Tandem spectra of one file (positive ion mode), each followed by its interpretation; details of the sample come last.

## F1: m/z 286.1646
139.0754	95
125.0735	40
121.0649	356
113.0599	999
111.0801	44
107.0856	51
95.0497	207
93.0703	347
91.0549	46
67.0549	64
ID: C14H24NO5+; most likely C14H20O5 as [M+NH4]+. No structure assigned. Estimated probability 0.97. RT 135 s.
Peak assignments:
- 67.0549 C5H7+
- 91.0549 C7H7+
- 93.0703 C7H9+
- 95.0497 C6H7O+
- 107.0856 C8H11+
- 111.0801 C7H11O+
- 113.0599 C6H9O2+
- 121.0649 C8H9O+
- 139.0754 C8H11O2+
Structure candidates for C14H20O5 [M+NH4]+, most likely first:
- CC1CC=CC(=O)OC(C)CCC(O)C=CC(=O)O1 (14%)
- Colletol, CC1CC=CC(=O)OC(C)CC(O)CC=CC(=O)O1 (4%)
- other (82%)

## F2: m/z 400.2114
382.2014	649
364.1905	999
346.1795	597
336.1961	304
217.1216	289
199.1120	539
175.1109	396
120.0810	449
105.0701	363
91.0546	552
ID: Composition C23H30NO5+; not identified further. Estimated probability 0.99. RT 152 s.
Peak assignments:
- 91.0546 C7H7+
- 105.0701 C8H9+
- 120.0810 C8H10N+
- 199.1120 C14H15O+
- 336.1961 C22H26NO2+
- 346.1795 C23H24NO2+
- 364.1905 C23H26NO3+
- 382.2014 C23H28NO4+

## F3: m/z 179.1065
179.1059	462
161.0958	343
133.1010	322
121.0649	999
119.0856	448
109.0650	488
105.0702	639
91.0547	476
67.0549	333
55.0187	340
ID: C11H15O2+; most likely C11H14O2 as [M+H]+. No structure assigned. Estimated probability 0.84. RT 40 s.
Peak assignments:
- 55.0187 C3H3O+
- 67.0549 C5H7+
- 91.0547 C7H7+
- 105.0702 C8H9+
- 109.0650 C7H9O+
- 119.0856 C9H11+
- 121.0649 C8H9O+
- 133.1010 C10H13+
- 161.0958 C11H13O+
- 179.1059 C11H15O2+ (precursor)

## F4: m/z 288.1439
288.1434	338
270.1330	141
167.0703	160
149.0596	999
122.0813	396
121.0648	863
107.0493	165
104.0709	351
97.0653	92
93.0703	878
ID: C13H22NO6+; most likely C13H21NO6 as [M+H]+. No structure assigned. Estimated probability 0.86. RT 61 s.
Peak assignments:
- 93.0703 C7H9+
- 97.0653 C6H9O+
- 104.0709 C4H10NO2+
- 107.0493 C7H7O+
- 121.0648 C8H9O+
- 122.0813 C4H12NO3+
- 149.0596 C9H9O2+
- 167.0703 C9H11O3+
- 288.1434 C13H22NO6+ (precursor)

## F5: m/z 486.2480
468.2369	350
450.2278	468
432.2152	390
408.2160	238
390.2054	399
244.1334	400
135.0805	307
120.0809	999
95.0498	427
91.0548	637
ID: Composition C27H36NO7+; not identified further. Estimated probability 0.98. RT 170 s.
Peak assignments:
- 91.0548 C7H7+
- 95.0498 C6H7O+
- 120.0809 C8H10N+
- 135.0805 C9H11O+
- 244.1334 C15H18NO2+
- 390.2054 C22H30O6+•
- 408.2160 C22H32O7+•
- 432.2152 C24H32O7+•
- 450.2278 C27H32NO5+

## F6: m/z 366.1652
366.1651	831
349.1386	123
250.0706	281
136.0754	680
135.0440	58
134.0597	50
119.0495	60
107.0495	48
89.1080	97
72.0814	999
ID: Composition C17H24N3O6+; not identified further. Class: Carboxylic acids and derivatives. Estimated probability 0.97. RT 33 s.
Peak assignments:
- 72.0814 C4H10N+
- 89.1080 C4H13N2+
- 107.0495 C7H7O+
- 119.0495 C8H7O+
- 134.0597 C8H8NO+
- 135.0440 C8H7O2+
- 136.0754 C8H10NO+
- 250.0706 C12H12NO5+
- 366.1651 C17H24N3O6+ (precursor)

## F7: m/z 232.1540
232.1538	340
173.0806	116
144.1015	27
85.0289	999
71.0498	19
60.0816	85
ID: [M]+ of CAR 4:0, C11H22NO4; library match, given at the level the spectrum supports. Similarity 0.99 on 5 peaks. RT 42 s.
Peak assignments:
- 60.0816 C3H10N+
- 71.0498 C4H7O+
- 85.0289 C4H5O2+
- 144.1015 C7H14NO2+
- 173.0806 C8H13O4+
- 232.1538 C11H22NO4+ (precursor)

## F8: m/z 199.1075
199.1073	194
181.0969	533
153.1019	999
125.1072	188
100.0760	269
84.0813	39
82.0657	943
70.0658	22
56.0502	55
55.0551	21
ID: C9H15N2O3+; most likely C9H14N2O3 as [M+H]+. No structure assigned. Class: Carboxylic acids and derivatives. Estimated probability 0.84. RT 43 s.
Peak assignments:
- 56.0502 C3H6N+
- 82.0657 C5H8N+
- 100.0760 C5H10NO+
- 125.1072 C7H13N2+
- 153.1019 C8H13N2O+
- 181.0969 C9H13N2O2+
- 199.1073 C9H15N2O3+ (precursor)
Structure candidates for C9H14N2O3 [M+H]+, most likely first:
- CC1NC(=O)C2CCCC(O)N2C1=O (in silico) (6%)
- CC1NC(=O)C2CC(O)CCN2C1=O (in silico) (4%)
- other (90%)

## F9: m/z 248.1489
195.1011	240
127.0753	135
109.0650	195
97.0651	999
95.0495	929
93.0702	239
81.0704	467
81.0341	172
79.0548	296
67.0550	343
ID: C11H22NO5+; most likely C11H18O5 as [M+NH4]+. No structure assigned. Estimated probability 0.97. RT 36 s.
Peak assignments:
- 67.0550 C5H7+
- 79.0548 C6H7+
- 81.0341 C5H5O+
- 81.0704 C6H9+
- 93.0702 C7H9+
- 95.0495 C6H7O+
- 97.0651 C6H9O+
- 109.0650 C7H9O+
- 127.0753 C7H11O2+
- 195.1011 C11H15O3+

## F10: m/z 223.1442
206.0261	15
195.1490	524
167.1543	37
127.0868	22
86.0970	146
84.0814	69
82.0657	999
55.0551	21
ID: Composition C12H19N2O2+; not identified further. Class: Carboxylic acids and derivatives. Estimated probability 0.94. RT 89 s.
Peak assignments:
- 82.0657 C5H8N+
- 84.0814 C5H10N+
- 86.0970 C5H12N+
- 195.1490 C11H19N2O+

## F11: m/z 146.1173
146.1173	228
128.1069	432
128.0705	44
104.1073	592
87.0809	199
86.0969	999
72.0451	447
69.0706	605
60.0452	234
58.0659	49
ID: Composition C7H16NO2+; not identified further. Estimated probability 1.00. RT 33 s.
Peak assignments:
- 58.0659 C3H8N+
- 60.0452 C2H6NO+
- 69.0706 C5H9+
- 72.0451 C3H6NO+
- 86.0969 C5H12N+
- 87.0809 C5H11O+
- 104.1073 C5H14NO+
- 128.1069 C7H14NO+
- 146.1173 C7H16NO2+ (precursor)

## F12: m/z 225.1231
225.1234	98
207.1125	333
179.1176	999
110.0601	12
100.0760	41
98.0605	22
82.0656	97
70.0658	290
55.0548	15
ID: Composition C11H17N2O3+; not identified further. Class: Carboxylic acids and derivatives. Estimated probability 0.99. RT 54 s.
Peak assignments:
- 70.0658 C4H8N+
- 82.0656 C5H8N+
- 100.0760 C5H10NO+
- 179.1176 C10H15N2O+
- 207.1125 C11H15N2O2+
- 225.1234 C11H17N2O3+ (precursor)

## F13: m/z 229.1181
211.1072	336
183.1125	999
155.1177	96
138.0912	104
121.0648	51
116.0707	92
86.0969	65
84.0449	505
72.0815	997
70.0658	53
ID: C10H17N2O4+; most likely C10H16N2O4 as [M+H]+. No structure assigned. Class: Carboxylic acids and derivatives. Estimated probability 0.97. RT 41 s.
Peak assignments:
- 70.0658 C4H8N+
- 72.0815 C4H10N+
- 84.0449 C4H6NO+
- 86.0969 C5H12N+
- 116.0707 C5H10NO2+
- 121.0648 C8H9O+
- 138.0912 C8H12NO+
- 155.1177 C8H15N2O+
- 183.1125 C9H15N2O2+
Structure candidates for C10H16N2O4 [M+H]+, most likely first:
- 3-(3,6-dioxo-5-propan-2-ylpiperazin-2-yl)propanoic acid, CC(C)C1NC(=O)C(CCC(=O)O)NC1=O (48%)
- Pyroglutamylvaline, CC(C)C(NC(=O)C1CCC(=O)N1)C(=O)O (8%)
- other (44%)

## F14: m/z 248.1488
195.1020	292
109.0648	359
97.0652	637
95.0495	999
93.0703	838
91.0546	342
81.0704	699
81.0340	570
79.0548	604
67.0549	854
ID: C11H22NO5+; most likely C11H18O5 as [M+NH4]+. No structure assigned. Estimated probability 0.97. RT 44 s.
Peak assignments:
- 67.0549 C5H7+
- 79.0548 C6H7+
- 81.0340 C5H5O+
- 81.0704 C6H9+
- 91.0546 C7H7+
- 93.0703 C7H9+
- 95.0495 C6H7O+
- 97.0652 C6H9O+
- 109.0648 C7H9O+
- 195.1020 C11H15O3+

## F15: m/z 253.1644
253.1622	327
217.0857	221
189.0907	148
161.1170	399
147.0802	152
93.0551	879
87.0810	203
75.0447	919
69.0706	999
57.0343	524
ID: C11H25O6+; most likely C11H24O6 as [M+H]+. No structure assigned. Class: Glycerolipids. Estimated probability 0.97. RT 55 s.
Peak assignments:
- 57.0343 C3H5O+
- 69.0706 C5H9+
- 75.0447 C3H7O2+
- 87.0810 C5H11O+
- 93.0551 C3H9O3+
- 161.1170 C8H17O3+
- 253.1622 C11H25O6+ (precursor)
Structure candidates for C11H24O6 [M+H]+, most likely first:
- CC(C)(COCC(O)CO)COCC(O)CO (18%)
- 3-[5-(2,3-dihydroxypropoxy)pentoxy]propane-1,2-diol, OCC(O)COCCCCCOCC(O)CO (13%)
- 3-[2-(2,3-dihydroxypropoxymethyl)butoxy]propane-1,2-diol, CCC(COCC(O)CO)COCC(O)CO (7%)
- other (62%)

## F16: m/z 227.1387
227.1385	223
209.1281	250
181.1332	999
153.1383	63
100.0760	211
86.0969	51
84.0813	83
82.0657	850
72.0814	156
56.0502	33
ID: C11H19N2O3+; most likely C11H18N2O3 as [M+H]+. No structure assigned. Estimated probability 0.91. RT 73 s.
Peak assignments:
- 72.0814 C4H10N+
- 82.0657 C5H8N+
- 84.0813 C5H10N+
- 86.0969 C5H12N+
- 100.0760 C5H10NO+
- 153.1383 C9H17N2+
- 181.1332 C10H17N2O+
- 209.1281 C11H17N2O2+
- 227.1385 C11H19N2O3+ (precursor)
Structure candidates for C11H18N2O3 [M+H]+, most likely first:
- CC(C)C(NC(=O)C1CCC=CN1)C(=O)O (in silico) (9%)
- CC(C)C1NC(=O)C2CCCC(O)N2C1=O (in silico) (3%)
- other (88%)

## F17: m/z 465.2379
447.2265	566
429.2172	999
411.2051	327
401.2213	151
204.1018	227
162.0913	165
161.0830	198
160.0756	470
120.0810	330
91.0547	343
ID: C27H33N2O5+; most likely C27H32N2O5 as [M+H]+. No structure assigned. Estimated probability 0.96. RT 159 s.
Peak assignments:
- 91.0547 C7H7+
- 120.0810 C8H10N+
- 160.0756 C10H10NO+
- 161.0830 C10H11NO+•
- 162.0913 C10H12NO+
- 204.1018 C12H14NO2+
- 401.2213 C23H31NO5+•
- 411.2051 C24H29NO5+•
- 429.2172 C27H29N2O3+

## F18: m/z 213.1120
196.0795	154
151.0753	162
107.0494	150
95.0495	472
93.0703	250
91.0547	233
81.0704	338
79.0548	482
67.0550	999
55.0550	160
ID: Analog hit: Jasmonic acid | CCC=CCC1C(=O)CCC1CC(=O)O | [M+H]+ | delta +1.9793 | +O -CH2. 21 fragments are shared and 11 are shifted. Ion C11H17O4+, neutral C11H16O4. The link is tentative. RT 21 s.
Peak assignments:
- 55.0550 C4H7+
- 67.0550 C5H7+
- 79.0548 C6H7+
- 81.0704 C6H9+
- 91.0547 C7H7+
- 93.0703 C7H9+
- 95.0495 C6H7O+
- 107.0494 C7H7O+

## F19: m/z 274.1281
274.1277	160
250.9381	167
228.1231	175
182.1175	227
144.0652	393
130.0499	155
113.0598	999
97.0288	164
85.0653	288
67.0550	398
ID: Composition C12H20NO6+; not identified further. Estimated probability 0.97. RT 72 s.
Peak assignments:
- 67.0550 C5H7+
- 85.0653 C5H9O+
- 97.0288 C5H5O2+
- 113.0598 C6H9O2+
- 130.0499 C5H8NO3+
- 144.0652 C6H10NO3+
- 182.1175 C10H16NO2+
- 228.1231 C11H18NO4+
- 274.1277 C12H20NO6+ (precursor)

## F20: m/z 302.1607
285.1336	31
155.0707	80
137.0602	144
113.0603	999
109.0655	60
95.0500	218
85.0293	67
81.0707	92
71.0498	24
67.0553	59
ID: C14H24NO6+; most likely C14H20O6 as [M+NH4]+. No structure assigned. Estimated probability 0.98. RT 111 s.
Peak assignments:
- 67.0553 C5H7+
- 81.0707 C6H9+
- 85.0293 C4H5O2+
- 95.0500 C6H7O+
- 109.0655 C7H9O+
- 113.0603 C6H9O2+
- 137.0602 C8H9O2+
- 155.0707 C8H11O3+
Structure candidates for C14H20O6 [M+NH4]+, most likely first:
- 10-epi-colletodiol, CC1CC=CC(=O)OC(C)CC(O)C(O)C=CC(=O)O1 (21%)
- Clonostachydiol, CC1CCC(O)C=CC(=O)OC(C)C(O)C=CC(=O)O1 (5%)
- other (74%)

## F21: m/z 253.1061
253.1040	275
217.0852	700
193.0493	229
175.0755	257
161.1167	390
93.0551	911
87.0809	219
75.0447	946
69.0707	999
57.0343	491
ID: C13H17O5+; most likely C13H16O5 as [M+H]+. No structure assigned. Estimated probability 0.93. RT 64 s.
Peak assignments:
- 57.0343 C3H5O+
- 69.0707 C5H9+
- 75.0447 C3H7O2+
- 87.0809 C5H11O+
- 93.0551 C3H9O3+
- 175.0755 C11H11O2+
- 193.0493 C10H9O4+

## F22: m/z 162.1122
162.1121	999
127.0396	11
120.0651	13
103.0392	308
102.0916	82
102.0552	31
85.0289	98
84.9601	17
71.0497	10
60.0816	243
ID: Composition C7H16NO3+; not identified further. Estimated probability 1.00. RT 31 s.
Peak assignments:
- 60.0816 C3H10N+
- 85.0289 C4H5O2+
- 102.0552 C4H8NO2+
- 102.0916 C5H12NO+
- 103.0392 C4H7O3+
- 120.0651 C4H10NO3+
- 162.1121 C7H16NO3+ (precursor)

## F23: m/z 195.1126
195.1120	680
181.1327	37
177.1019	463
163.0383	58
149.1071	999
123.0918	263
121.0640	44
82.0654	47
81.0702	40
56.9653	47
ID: Composition C10H15N2O2+; not identified further. Estimated probability 0.99. RT 71 s.
Peak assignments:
- 82.0654 C5H8N+
- 123.0918 C7H11N2+
- 149.1071 C9H13N2+
- 177.1019 C10H13N2O+
- 195.1120 C10H15N2O2+ (precursor)
Structure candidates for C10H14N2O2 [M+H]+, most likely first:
- 3-ethyl-4-(1H-imidazol-5-ylmethyl)oxolan-2-one, CCC1C(=O)OCC1Cc1cnc[nH]1 (11%)
- Laccarin, CC(O)=C1C(O)=NC2C1=NCCC2C (7%)
- 3-(4,5,6,7-tetrahydro-1H-benzimidazol-2-yl)propanoic acid, O=C(O)CCc1nc2c([nH]1)CCCC2 (4%)
- other (78%)

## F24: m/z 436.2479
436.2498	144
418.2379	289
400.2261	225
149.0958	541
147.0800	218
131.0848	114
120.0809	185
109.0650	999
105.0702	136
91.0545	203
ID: Composition C27H34NO4+; not identified further. Estimated probability 1.00. RT 151 s.
Peak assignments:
- 91.0545 C7H7+
- 105.0702 C8H9+
- 109.0650 C7H9O+
- 120.0809 C8H10N+
- 147.0800 C10H11O+
- 149.0958 C10H13O+
- 418.2379 C27H32NO3+
- 436.2498 C27H34NO4+ (precursor)

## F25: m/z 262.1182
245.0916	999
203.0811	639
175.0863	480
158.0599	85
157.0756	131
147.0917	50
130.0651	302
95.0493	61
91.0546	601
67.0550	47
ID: C13H16N3O3+; most likely C13H15N3O3 as [M+H]+. No structure assigned. Estimated probability 0.84. RT 49 s.
Peak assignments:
- 67.0550 C5H7+
- 91.0546 C7H7+
- 95.0493 C6H7O+
- 130.0651 C9H8N+
- 147.0917 C9H11N2+
- 157.0756 C10H9N2+
- 158.0599 C10H8NO+
- 175.0863 C10H11N2O+
- 203.0811 C11H11N2O2+
- 245.0916 C13H13N2O3+
Structure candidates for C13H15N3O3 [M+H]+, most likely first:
- 2-[(2S,5S)-5-benzyl-3,6-dioxopiperazin-2-yl]acetamide, NC(=O)CC1NC(=O)C(Cc2ccccc2)NC1=O (in silico) (21%)
- other (79%)

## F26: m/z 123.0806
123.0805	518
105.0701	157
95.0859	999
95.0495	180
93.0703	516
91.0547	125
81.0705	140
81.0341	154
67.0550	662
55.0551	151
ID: Composition C8H11O+; not identified further. Estimated probability 1.00. RT 41 s.
Peak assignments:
- 55.0551 C4H7+
- 67.0550 C5H7+
- 81.0341 C5H5O+
- 81.0705 C6H9+
- 91.0547 C7H7+
- 93.0703 C7H9+
- 95.0495 C6H7O+
- 95.0859 C7H11+
- 105.0701 C8H9+
- 123.0805 C8H11O+ (precursor)

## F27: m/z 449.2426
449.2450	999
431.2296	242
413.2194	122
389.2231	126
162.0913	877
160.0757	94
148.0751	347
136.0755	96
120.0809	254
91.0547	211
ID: Composition C27H33N2O4+; not identified further. Estimated probability 0.96. RT 172 s.
Peak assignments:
- 91.0547 C7H7+
- 120.0809 C8H10N+
- 136.0755 C8H10NO+
- 148.0751 C9H10NO+
- 160.0757 C10H10NO+
- 162.0913 C10H12NO+
- 389.2231 C25H29N2O2+
- 449.2450 C27H33N2O4+ (precursor)

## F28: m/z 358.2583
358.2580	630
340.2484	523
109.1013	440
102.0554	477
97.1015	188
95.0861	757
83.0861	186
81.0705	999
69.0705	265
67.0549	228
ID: Ion formula probably C19H36NO5+. Estimated probability 0.77. RT 184 s.
Peak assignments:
- 67.0549 C5H7+
- 69.0705 C5H9+
- 81.0705 C6H9+
- 83.0861 C6H11+
- 95.0861 C7H11+
- 97.1015 C7H13+
- 102.0554 C4H8NO2+
- 109.1013 C8H13+
- 340.2484 C19H34NO4+
- 358.2580 C19H36NO5+ (precursor)

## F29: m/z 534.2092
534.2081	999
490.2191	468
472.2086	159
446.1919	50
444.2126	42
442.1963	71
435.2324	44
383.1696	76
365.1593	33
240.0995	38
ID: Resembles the [M+Na]+ spectrum of Cytochalasine (CC1CC=CC2C3OC3(C)C(C)C3C(Cc4ccccc4)N=C(O)C23OC(=O)OC=CC(C)(O)C1=O, m/z 518.2149); the precursor differs by +O. (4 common, 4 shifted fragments) That gives C28H33NO8 ([M+Na]+). Reads as an extra oxygen (hydroxylated or oxidized form). The scaffold is a hypothesis. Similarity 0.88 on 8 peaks. RT 169 s.
Peak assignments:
- 240.0995 C13H15NNaO2+
- 490.2191 C27H33NNaO6+
- 534.2081 C28H33NNaO8+ (precursor)

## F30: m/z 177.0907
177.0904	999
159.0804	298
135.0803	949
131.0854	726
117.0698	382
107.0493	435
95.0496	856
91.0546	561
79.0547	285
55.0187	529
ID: Composition C11H13O2+; not identified further. Estimated probability 1.00. RT 33 s.
Peak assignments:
- 55.0187 C3H3O+
- 79.0547 C6H7+
- 91.0546 C7H7+
- 95.0496 C6H7O+
- 107.0493 C7H7O+
- 117.0698 C9H9+
- 131.0854 C10H11+
- 135.0803 C9H11O+
- 159.0804 C11H11O+
- 177.0904 C11H13O2+ (precursor)

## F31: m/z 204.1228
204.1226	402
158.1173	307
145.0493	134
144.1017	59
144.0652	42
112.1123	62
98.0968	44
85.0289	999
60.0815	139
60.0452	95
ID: Composition C9H18NO4+; not identified further. Estimated probability 1.00. RT 23 s.
Peak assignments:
- 60.0452 C2H6NO+
- 60.0815 C3H10N+
- 85.0289 C4H5O2+
- 98.0968 C6H12N+
- 112.1123 C7H14N+
- 144.0652 C6H10NO3+
- 144.1017 C7H14NO2+
- 145.0493 C6H9O4+
- 158.1173 C8H16NO2+
- 204.1226 C9H18NO4+ (precursor)

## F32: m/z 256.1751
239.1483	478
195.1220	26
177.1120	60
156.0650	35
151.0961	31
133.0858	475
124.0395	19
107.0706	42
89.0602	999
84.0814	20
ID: [M+NH4]+ of C10H22O6: pentaethylene glycol, OCCOCCOCCOCCOCCO. Class: Organooxygen compounds. Estimated probability 0.91. RT 44 s.
Peak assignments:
- 89.0602 C4H9O2+
- 107.0706 C4H11O3+
- 133.0858 C6H13O3+
- 177.1120 C8H17O4+
Structure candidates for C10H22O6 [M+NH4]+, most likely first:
- pentaethylene glycol, OCCOCCOCCOCCOCCO (91%)
- other (9%)

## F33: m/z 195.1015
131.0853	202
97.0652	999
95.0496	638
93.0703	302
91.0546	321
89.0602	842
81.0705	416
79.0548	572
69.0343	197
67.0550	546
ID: Composition C11H15O3+; not identified further. Estimated probability 1.00. RT 36 s.
Peak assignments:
- 67.0550 C5H7+
- 69.0343 C4H5O+
- 79.0548 C6H7+
- 81.0705 C6H9+
- 91.0546 C7H7+
- 93.0703 C7H9+
- 95.0496 C6H7O+
- 97.0652 C6H9O+
- 131.0853 C10H11+

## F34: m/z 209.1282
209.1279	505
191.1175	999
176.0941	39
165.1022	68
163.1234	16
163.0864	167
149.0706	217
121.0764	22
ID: Composition C11H17N2O2+; not identified further. Estimated probability 0.99. RT 63 s.
Peak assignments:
- 149.0706 C8H9N2O+
- 163.0864 C9H11N2O+
- 165.1022 C9H13N2O+
- 191.1175 C11H15N2O+
- 209.1279 C11H17N2O2+ (precursor)

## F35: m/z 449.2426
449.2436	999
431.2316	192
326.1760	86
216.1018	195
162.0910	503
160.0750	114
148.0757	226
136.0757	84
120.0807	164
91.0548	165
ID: Composition C27H33N2O4+; not identified further. Estimated probability 0.96. RT 156 s.
Peak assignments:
- 91.0548 C7H7+
- 120.0807 C8H10N+
- 136.0757 C8H10NO+
- 148.0757 C9H10NO+
- 162.0910 C10H12NO+
- 216.1018 C13H14NO2+
- 326.1760 C20H24NO3+
- 449.2436 C27H33N2O4+ (precursor)

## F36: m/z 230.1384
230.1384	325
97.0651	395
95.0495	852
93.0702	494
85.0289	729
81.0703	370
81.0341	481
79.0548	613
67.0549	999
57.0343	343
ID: Lipid: CAR 4:1 (C11H19NO4, [M+H]+). The chain is known only by its carbons and double bonds. RT 29 s.
Peak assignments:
- 57.0343 C3H5O+
- 67.0549 C5H7+
- 79.0548 C6H7+
- 81.0341 C5H5O+
- 81.0703 C6H9+
- 85.0289 C4H5O2+
- 93.0702 C7H9+
- 95.0495 C6H7O+
- 97.0651 C6H9O+
- 230.1384 C11H20NO4+ (precursor)

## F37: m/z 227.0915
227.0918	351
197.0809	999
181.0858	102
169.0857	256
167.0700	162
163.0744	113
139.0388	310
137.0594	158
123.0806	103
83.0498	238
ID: C11H15O5+; most likely C11H14O5 as [M+H]+. No structure assigned. Class: Pyrans. Estimated probability 0.93. RT 89 s.
Peak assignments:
- 83.0498 C5H7O+
- 123.0806 C8H11O+
- 137.0594 C8H9O2+
- 139.0388 C7H7O3+
- 167.0700 C9H11O3+
- 169.0857 C9H13O3+
- 181.0858 C10H13O3+
- 197.0809 C10H13O4+
- 227.0918 C11H15O5+ (precursor)

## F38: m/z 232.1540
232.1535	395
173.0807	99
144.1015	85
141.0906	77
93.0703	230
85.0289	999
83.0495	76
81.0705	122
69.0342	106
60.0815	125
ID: Lipid: CAR 4:0 (C11H21NO4, [M+H]+). RT 60 s.
Peak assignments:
- 60.0815 C3H10N+
- 69.0342 C4H5O+
- 81.0705 C6H9+
- 83.0495 C5H7O+
- 85.0289 C4H5O2+
- 93.0703 C7H9+
- 141.0906 C8H13O2+
- 144.1015 C7H14NO2+
- 173.0807 C8H13O4+
- 232.1535 C11H22NO4+ (precursor)

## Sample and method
Sample origin: Solanum tuberosum
Instrument: Orbitrap
Material: tuber skin (periderm)
Extract: methanol with 1% acetic acid
